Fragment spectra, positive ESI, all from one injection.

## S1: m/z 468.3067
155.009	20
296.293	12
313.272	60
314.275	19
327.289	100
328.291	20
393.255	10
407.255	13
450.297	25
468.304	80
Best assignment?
Lipid: LPE 17:0 (C22H46NO7P, [M+H]+). Retention 7.9 min.
Fragment ions: 468.304 C22H47NO7P+ precursor; 450.297 C22H45NO6P+; 407.255 C20H40O6P+; 327.289 C20H39O3+; 313.272 C19H37O3+; 296.293 C19H38NO+; 155.009 C3H8O5P+

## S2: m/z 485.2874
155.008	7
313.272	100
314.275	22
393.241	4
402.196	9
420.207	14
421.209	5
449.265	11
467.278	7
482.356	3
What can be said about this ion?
Tentative: LPG 16:0 (C22H45O9P, [M+H]+). Retention 7.9 min.
Fragment ions: 449.265 C22H42O7P+; 393.241 C19H38O6P+; 313.272 C19H37O3+; 155.008 C3H8O5P+

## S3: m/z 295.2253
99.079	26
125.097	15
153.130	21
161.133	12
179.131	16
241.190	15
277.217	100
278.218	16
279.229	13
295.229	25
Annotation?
Ion formula C18H31O3+; adduct and structure open. Retention 7.9 min.
Fragment ions: 295.229 C18H31O3+ precursor; 277.217 C18H29O2+; 161.133 C12H17+; 125.097 C8H13O+; 99.079 C6H11O+

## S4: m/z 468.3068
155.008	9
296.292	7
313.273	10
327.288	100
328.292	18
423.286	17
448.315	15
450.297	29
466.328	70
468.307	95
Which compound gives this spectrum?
lysophosphatidylethanolamine; LPE 17:0; C22H46NO7P; [M+H]+. The spectrum gives chain length, not branching or attachment site. Retention 7.9 min.
Fragment ions: 468.307 C22H47NO7P+ precursor; 450.297 C22H45NO6P+; 423.286 C21H44O6P+; 327.288 C20H39O3+; 313.273 C19H37O3+; 296.292 C19H38NO+; 155.008 C3H8O5P+

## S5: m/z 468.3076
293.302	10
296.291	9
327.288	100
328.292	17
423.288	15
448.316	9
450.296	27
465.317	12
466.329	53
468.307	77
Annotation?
lysophosphatidylethanolamine; LPE 17:0; C22H46NO7P; [M+H]+. Retention 8.0 min.
Fragment ions: 468.307 C22H47NO7P+ precursor; 450.296 C22H45NO6P+; 423.288 C21H44O6P+; 327.288 C20H39O3+; 296.291 C19H38NO+

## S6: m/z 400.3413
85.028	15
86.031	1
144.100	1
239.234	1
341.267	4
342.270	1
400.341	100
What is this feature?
Level 3: CAR 16:0 | C23H45NO4 | [M+H]+. The spectrum gives chain length, not branching or attachment site. Retention 8.0 min.
Fragment ions: 400.341 C23H46NO4+ precursor; 341.267 C20H37O4+; 239.234 C16H31O+; 144.100 C7H14NO2+; 85.028 C4H5O2+

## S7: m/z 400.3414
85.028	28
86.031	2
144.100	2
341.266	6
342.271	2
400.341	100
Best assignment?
Fragments are those of a acylcarnitine. Mass fits CAR 16:0, C23H45NO4, as [M+H]+. The spectrum gives chain length, not branching or attachment site. Retention 8.0 min.
Fragment ions: 400.341 C23H46NO4+ precursor; 341.266 C20H37O4+; 144.100 C7H14NO2+; 85.028 C4H5O2+

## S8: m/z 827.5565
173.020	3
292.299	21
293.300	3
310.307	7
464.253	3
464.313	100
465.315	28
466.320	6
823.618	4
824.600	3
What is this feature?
No confident match or formula. Retention 8.0 min.

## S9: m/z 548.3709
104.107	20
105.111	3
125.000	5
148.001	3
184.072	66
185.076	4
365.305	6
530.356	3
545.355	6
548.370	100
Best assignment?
Fragments are those of a lysophosphatidylcholine. Mass fits LPC 20:2, C28H54NO7P, as [M+H]+. Retention 8.1 min.
Fragment ions: 548.370 C28H55NO7P+ precursor; 530.356 C28H53NO6P+; 365.305 C23H41O3+; 184.072 C5H15NO4P+; 125.000 C2H6O4P+; 104.107 C5H14NO+

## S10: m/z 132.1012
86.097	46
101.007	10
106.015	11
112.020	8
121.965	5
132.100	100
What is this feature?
Likely formula C6H13NO2 ([M+H]+, ion C6H14NO2+). Retention 8.1 min.
Fragment ions: 132.100 C6H14NO2+ precursor; 86.097 C5H12N+
Candidates for C6H13NO2 [M+H]+, with the chance of each: Isoleucine, CCC(C)C(N)C(=O)O: 0.27; Leucine, CC(C)CC(N)C(=O)O: 0.04; other: 0.69

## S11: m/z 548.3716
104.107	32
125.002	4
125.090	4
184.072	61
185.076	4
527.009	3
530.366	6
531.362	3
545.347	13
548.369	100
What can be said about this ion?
[M+H]+ of LPC 20:2, C28H54NO7P (rule-based lipid annotation). Retention 8.1 min.
Fragment ions: 548.369 C28H55NO7P+ precursor; 184.072 C5H15NO4P+; 104.107 C5H14NO+

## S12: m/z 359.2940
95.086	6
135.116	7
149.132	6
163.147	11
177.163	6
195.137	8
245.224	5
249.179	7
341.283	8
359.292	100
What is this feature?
Ion formula C24H39O2+; adduct and structure open. Retention 8.1 min.
Fragment ions: 359.292 C24H39O2+ precursor; 341.283 C24H37O+; 245.224 C18H29+; 195.137 C12H19O2+; 177.163 C13H21+; 163.147 C12H19+; 149.132 C11H17+; 135.116 C10H15+; 95.086 C7H11+

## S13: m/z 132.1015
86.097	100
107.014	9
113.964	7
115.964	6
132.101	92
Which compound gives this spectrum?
Likely formula C6H13NO2 ([M+H]+, ion C6H14NO2+). Likely class: Carboxylic acids and derivatives. Retention 8.1 min.
Fragment ions: 132.101 C6H14NO2+ precursor; 86.097 C5H12N+
Candidates for C6H13NO2 [M+H]+, with the chance of each: Isoleucine, CCC(C)C(N)C(=O)O: 0.27; Leucine, CC(C)CC(N)C(=O)O: 0.05; other: 0.68

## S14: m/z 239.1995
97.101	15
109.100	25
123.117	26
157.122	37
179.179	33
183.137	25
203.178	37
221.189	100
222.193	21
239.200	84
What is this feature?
Likely formula C15H26O2 ([M+H]+, ion C15H27O2+). Retention 8.2 min.
Fragment ions: 239.200 C15H27O2+ precursor; 221.189 C15H25O+; 203.178 C15H23+; 183.137 C11H19O2+; 179.179 C13H23+; 157.122 C9H17O2+; 123.117 C9H15+; 109.100 C8H13+; 97.101 C7H13+

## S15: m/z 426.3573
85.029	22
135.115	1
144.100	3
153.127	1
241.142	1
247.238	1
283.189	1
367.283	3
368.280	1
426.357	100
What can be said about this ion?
Fragments are those of a acylcarnitine. Mass fits CAR 18:1, C25H47NO4, as [M+H]+. The chain is known only by its carbons and double bonds. Retention 8.2 min.
Fragment ions: 426.357 C25H48NO4+ precursor; 368.280 C21H38NO4+; 367.283 C22H39O4+; 283.189 C16H27O4+; 241.142 C13H21O4+; 144.100 C7H14NO2+; 135.115 C10H15+; 85.029 C4H5O2+

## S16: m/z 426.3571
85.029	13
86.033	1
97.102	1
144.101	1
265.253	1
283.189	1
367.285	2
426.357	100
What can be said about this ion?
Lipid: CAR 18:1 (C25H47NO4, [M+H]+). Retention 8.3 min.
Fragment ions: 426.357 C25H48NO4+ precursor; 367.285 C22H39O4+; 283.189 C16H27O4+; 265.253 C18H33O+; 144.101 C7H14NO2+; 97.102 C7H13+; 85.029 C4H5O2+

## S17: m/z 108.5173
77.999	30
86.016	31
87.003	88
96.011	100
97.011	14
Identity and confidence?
Not annotated. Retention 8.3 min.

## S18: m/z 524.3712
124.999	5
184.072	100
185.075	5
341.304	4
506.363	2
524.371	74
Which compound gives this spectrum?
Ion formula C26H55NO7P+; adduct and structure open. Retention 8.3 min.
Fragment ions: 524.371 C26H55NO7P+ precursor; 341.304 C21H41O3+; 184.072 C5H15NO4P+; 124.999 C2H6O4P+

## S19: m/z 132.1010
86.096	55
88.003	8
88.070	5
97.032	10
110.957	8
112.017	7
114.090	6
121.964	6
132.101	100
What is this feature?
Likely formula C6H13NO2 ([M+H]+, ion C6H14NO2+). Retention 8.3 min.
Fragment ions: 132.101 C6H14NO2+ precursor; 114.090 C6H12NO+; 86.096 C5H12N+
Candidates for C6H13NO2 [M+H]+, with the chance of each: Isoleucine, CCC(C)C(N)C(=O)O: 0.23; other: 0.77

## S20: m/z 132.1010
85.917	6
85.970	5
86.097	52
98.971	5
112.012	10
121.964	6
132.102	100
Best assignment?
Likely formula C6H13NO2 ([M+H]+, ion C6H14NO2+). Retention 8.3 min.
Fragment ions: 132.102 C6H14NO2+ precursor; 86.097 C5H12N+
Candidates for C6H13NO2 [M+H]+, with the chance of each: Isoleucine, CCC(C)C(N)C(=O)O: 0.18; Leucine, CC(C)CC(N)C(=O)O: 0.05; other: 0.77

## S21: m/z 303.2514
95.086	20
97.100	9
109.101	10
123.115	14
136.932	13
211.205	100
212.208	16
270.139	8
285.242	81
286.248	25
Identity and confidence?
Tentative: MG 14:0 (C17H34O4, [M+H]+). Retention 8.4 min.
Fragment ions: 285.242 C17H33O3+; 211.205 C14H27O+; 109.101 C8H13+; 97.100 C7H13+; 95.086 C7H11+

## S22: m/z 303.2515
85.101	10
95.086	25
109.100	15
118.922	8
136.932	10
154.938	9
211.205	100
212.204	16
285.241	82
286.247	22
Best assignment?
Tentative: MG 14:0 (C17H34O4, [M+H]+). Branching and the place of the chain on the backbone are not determined. Retention 8.4 min.
Fragment ions: 285.241 C17H33O3+; 211.205 C14H27O+; 109.100 C8H13+; 95.086 C7H11+; 85.101 C6H13+

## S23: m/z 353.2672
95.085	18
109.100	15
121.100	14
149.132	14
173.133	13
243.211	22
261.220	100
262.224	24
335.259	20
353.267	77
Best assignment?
Ion formula C21H37O4+; adduct and structure open. Retention 8.4 min.
Fragment ions: 353.267 C21H37O4+ precursor; 335.259 C21H35O3+; 261.220 C18H29O+; 243.211 C18H27+; 173.133 C13H17+; 149.132 C11H17+; 121.100 C9H13+; 109.100 C8H13+; 95.085 C7H11+

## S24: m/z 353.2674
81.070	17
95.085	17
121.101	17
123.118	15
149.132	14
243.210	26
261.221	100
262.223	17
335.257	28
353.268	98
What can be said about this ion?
Ion formula C21H37O4+; adduct and structure open. Retention 8.5 min.
Fragment ions: 353.268 C21H37O4+ precursor; 335.257 C21H35O3+; 261.221 C18H29O+; 243.210 C18H27+; 149.132 C11H17+; 123.118 C9H15+; 121.101 C9H13+; 95.085 C7H11+; 81.070 C6H9+

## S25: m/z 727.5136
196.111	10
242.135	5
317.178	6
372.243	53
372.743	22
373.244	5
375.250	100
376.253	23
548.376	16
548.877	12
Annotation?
Ion formula C42H72NaO8+; adduct and structure open. Retention 8.5 min.

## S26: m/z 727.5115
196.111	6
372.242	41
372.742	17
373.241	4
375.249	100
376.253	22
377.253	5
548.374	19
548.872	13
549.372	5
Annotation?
Ion formula C42H72NaO8+; adduct and structure open. Retention 8.5 min.

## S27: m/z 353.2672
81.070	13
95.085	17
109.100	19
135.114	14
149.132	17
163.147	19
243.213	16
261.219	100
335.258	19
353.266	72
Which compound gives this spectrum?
Ion formula C21H37O4+; adduct and structure open. Retention 8.5 min.
Fragment ions: 353.266 C21H37O4+ precursor; 335.258 C21H35O3+; 261.219 C18H29O+; 163.147 C12H19+; 149.132 C11H17+; 109.100 C8H13+; 95.085 C7H11+; 81.070 C6H9+

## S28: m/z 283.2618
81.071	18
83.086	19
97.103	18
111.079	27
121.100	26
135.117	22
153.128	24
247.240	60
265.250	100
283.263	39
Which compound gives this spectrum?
Ion formula C18H35O2+; adduct and structure open. Retention 8.5 min.
Fragment ions: 283.263 C18H35O2+ precursor; 265.250 C18H33O+; 247.240 C18H31+; 153.128 C10H17O+; 135.117 C10H15+; 121.100 C9H13+; 111.079 C7H11O+; 83.086 C6H11+; 81.071 C6H9+

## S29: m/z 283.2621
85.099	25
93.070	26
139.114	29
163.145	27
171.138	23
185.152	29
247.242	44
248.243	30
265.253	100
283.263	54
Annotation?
Ion formula C18H35O2+; adduct and structure open. Retention 8.5 min.
Fragment ions: 283.263 C18H35O2+ precursor; 265.253 C18H33O+; 247.242 C18H31+; 185.152 C11H21O2+; 171.138 C10H19O2+; 93.070 C7H9+

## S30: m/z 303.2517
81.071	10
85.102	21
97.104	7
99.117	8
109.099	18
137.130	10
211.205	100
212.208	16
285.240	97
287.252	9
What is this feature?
C17H34O4, [M+H]+: MG 14:0 or an isomer (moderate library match). Retention 8.5 min.
Fragment ions: 211.205 C14H27O+; 137.130 C10H17+; 109.099 C8H13+; 99.117 C7H15+; 85.102 C6H13+; 81.071 C6H9+

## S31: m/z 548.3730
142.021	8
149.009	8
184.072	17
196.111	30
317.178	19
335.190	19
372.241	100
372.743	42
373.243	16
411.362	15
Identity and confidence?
No confident match or formula. Retention 8.6 min.

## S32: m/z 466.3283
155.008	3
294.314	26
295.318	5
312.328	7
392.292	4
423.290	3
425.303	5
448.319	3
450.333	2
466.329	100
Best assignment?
Likely formula C23H48NO6P ([M+H]+, ion C23H49NO6P+). Retention 8.7 min.
Fragment ions: 466.329 C23H49NO6P+ precursor; 448.319 C23H47NO5P+; 425.303 C21H46O6P+; 392.292 C20H43NO4P+; 294.314 C20H40N+; 155.008 C3H8O5P+
Candidates for C23H48NO6P [M+H]+, with the chance of each: CCCCCCCCC=CCCCCCCCCNCCOP(=O)(O)OCC(O)CO (in silico): 0.09; other: 0.91

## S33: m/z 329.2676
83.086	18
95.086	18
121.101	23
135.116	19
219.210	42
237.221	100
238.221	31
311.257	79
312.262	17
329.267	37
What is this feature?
Ion formula C19H37O4+; adduct and structure open. Retention 8.7 min.
Fragment ions: 329.267 C19H37O4+ precursor; 311.257 C19H35O3+; 237.221 C16H29O+; 219.210 C16H27+; 135.116 C10H15+; 121.101 C9H13+; 95.086 C7H11+; 83.086 C6H11+

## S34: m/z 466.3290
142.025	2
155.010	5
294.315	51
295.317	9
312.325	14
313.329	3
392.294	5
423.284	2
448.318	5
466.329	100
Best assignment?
Likely formula C23H48NO6P ([M+H]+, ion C23H49NO6P+). Retention 8.7 min.
Fragment ions: 466.329 C23H49NO6P+ precursor; 448.318 C23H47NO5P+; 392.294 C20H43NO4P+; 312.325 C20H42NO+; 294.315 C20H40N+; 155.010 C3H8O5P+
Candidates for C23H48NO6P [M+H]+, with the chance of each: CCCCCCCCC=CCCCCCCCCNCCOP(=O)(O)OCC(O)CO (in silico): 0.09; other: 0.91

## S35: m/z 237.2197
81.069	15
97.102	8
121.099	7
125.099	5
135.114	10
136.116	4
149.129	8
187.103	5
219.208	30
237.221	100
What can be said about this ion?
Ion formula C16H29O+; adduct and structure open. Retention 8.8 min.
Fragment ions: 237.221 C16H29O+ precursor; 219.208 C16H27+; 121.099 C9H13+; 97.102 C7H13+; 81.069 C6H9+

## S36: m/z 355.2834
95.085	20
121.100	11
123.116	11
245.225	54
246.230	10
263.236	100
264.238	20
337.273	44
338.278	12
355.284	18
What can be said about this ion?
[M+H]+ of MG 18:2, C21H38O4; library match, given at the level the spectrum supports. The chain is known only by its carbons and double bonds. Retention 9.0 min.
Fragment ions: 355.284 C21H39O4+ precursor; 337.273 C21H37O3+; 263.236 C18H31O+; 245.225 C18H29+; 123.116 C9H15+; 121.100 C9H13+; 95.085 C7H11+

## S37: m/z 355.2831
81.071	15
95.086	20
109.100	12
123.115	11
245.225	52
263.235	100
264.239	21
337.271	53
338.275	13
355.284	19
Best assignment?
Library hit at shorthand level: MG 18:2 | C21H38O4 | [M+H]+. The chain is known only by its carbons and double bonds. Retention 9.0 min.
Fragment ions: 355.284 C21H39O4+ precursor; 337.271 C21H37O3+; 263.235 C18H31O+; 245.225 C18H29+; 123.115 C9H15+; 109.100 C8H13+; 95.086 C7H11+; 81.071 C6H9+

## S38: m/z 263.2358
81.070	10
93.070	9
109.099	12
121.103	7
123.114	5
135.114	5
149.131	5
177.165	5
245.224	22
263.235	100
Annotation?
Ion formula C18H31O+; adduct and structure open. May be an in-source fragment. Retention 9.0 min.
Fragment ions: 263.235 C18H31O+ precursor; 245.224 C18H29+; 149.131 C11H17+; 93.070 C7H9+; 81.070 C6H9+

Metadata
Source: Mus musculus
Mass spectrometer: maXis
Preparation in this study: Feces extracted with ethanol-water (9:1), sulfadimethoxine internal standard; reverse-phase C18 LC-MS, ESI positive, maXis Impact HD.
Sample: health: NASH, obesity, HCC; antibiotics: none; method: reverse phase C18, ESI positive, maXis Impact HD; treatment: high-fat diet; strain: C57Bl/6; genotype: wild type; extract: ethanol-water (9:1); material: feces; time: 11 months
Project: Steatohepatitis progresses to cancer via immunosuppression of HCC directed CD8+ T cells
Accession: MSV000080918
